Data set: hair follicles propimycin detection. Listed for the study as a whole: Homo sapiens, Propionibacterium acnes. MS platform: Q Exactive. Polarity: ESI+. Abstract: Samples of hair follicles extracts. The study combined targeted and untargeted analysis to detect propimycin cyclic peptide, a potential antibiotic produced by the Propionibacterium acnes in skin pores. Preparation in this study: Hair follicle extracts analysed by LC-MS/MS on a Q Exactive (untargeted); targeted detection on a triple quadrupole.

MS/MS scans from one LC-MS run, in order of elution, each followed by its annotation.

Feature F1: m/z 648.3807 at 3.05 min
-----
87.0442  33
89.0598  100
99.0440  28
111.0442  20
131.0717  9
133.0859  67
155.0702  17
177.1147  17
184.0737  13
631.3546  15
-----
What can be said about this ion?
Ion C28H58NO15+, likely [M+NH4]+ of C28H54O15; structure open.
Ranked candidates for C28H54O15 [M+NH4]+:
  OCCOCCOCCOCCOCCOCCOC1COC2C(OCCOCCOCCOCCOCCO)COC12 (in silico): 0.14
  not listed: 0.86
Peak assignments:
  87.0442 C4H7O2+
  89.0598 C4H9O2+
  99.0440 C5H7O2+
  111.0442 C6H7O2+
  133.0859 C6H13O3+
  155.0702 C8H11O3+
  177.1147 C11H15NO+•
  184.0737 C9H12O4+•
  631.3546 C28H55O15+

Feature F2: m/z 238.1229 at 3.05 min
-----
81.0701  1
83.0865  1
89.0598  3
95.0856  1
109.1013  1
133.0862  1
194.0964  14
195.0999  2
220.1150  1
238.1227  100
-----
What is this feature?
Ion C16H16NO+; neutral C16H15NO, RDBE 10; structure open.
Peak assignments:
  81.0701 C6H9+
  83.0865 C6H11+
  95.0856 C7H11+
  194.0964 C14H12N+
  238.1227 precursor

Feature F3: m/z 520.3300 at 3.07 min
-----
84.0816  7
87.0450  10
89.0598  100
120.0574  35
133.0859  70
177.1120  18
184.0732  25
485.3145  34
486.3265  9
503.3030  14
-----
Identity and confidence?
Ion formula C22H50NO12+; adduct and structure open. Class: Organooxygen compounds.
Peak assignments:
  87.0450 C4H7O2+
  89.0598 C4H9O2+
  120.0574 C8H8O+•
  133.0859 C6H13O3+
  177.1120 C8H17O4+
  184.0732 C9H12O4+•
  503.3030 C22H47O12+

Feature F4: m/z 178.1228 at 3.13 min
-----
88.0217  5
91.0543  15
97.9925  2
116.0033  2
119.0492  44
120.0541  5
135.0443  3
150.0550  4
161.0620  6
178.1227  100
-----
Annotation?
Ion formula C11H16NO+; adduct and structure open.
Peak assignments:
  91.0543 C7H7+
  119.0492 C8H7O+
  178.1227 precursor

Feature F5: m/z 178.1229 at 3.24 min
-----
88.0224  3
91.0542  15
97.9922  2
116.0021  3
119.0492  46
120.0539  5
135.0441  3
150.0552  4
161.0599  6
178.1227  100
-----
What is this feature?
Ion formula C11H16NO+; adduct and structure open.
Peak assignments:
  91.0542 C7H7+
  119.0492 C8H7O+
  178.1227 precursor

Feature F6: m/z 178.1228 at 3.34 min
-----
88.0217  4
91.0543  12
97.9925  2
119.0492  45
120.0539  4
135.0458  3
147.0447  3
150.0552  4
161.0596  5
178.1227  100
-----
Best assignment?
Ion formula C11H16NO+; adduct and structure open.
Peak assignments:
  91.0543 C7H7+
  119.0492 C8H7O+
  178.1227 precursor

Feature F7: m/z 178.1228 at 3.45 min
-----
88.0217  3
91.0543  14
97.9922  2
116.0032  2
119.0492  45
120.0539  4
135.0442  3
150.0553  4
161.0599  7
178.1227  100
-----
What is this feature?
Ion formula C11H16NO+; adduct and structure open.
Peak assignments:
  91.0543 C7H7+
  119.0492 C8H7O+
  178.1227 precursor

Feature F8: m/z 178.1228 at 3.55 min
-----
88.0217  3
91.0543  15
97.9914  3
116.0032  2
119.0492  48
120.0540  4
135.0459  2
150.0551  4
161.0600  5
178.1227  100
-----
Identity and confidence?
Ion formula C11H16NO+; adduct and structure open.
Peak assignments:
  91.0543 C7H7+
  119.0492 C8H7O+
  178.1227 precursor

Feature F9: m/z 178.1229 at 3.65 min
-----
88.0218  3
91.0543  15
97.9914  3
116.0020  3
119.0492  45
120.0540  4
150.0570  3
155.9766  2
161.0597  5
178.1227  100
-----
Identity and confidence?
Ion formula C11H16NO+; adduct and structure open.
Peak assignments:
  91.0543 C7H7+
  119.0492 C8H7O+
  178.1227 precursor

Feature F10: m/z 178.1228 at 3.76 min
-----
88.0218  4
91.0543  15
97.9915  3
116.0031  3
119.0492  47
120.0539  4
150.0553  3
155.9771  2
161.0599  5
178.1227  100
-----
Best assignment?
Ion formula C11H16NO+; adduct and structure open.
Peak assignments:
  91.0543 C7H7+
  119.0492 C8H7O+
  178.1227 precursor

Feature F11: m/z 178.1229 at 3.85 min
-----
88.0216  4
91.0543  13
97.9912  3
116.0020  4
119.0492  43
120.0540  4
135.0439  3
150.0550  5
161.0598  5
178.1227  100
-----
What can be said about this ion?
Ion formula C11H16NO+; adduct and structure open.
Peak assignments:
  91.0543 C7H7+
  119.0492 C8H7O+
  178.1227 precursor

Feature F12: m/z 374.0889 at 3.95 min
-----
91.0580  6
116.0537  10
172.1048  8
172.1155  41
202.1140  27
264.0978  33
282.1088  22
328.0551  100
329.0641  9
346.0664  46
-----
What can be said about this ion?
Unassigned.
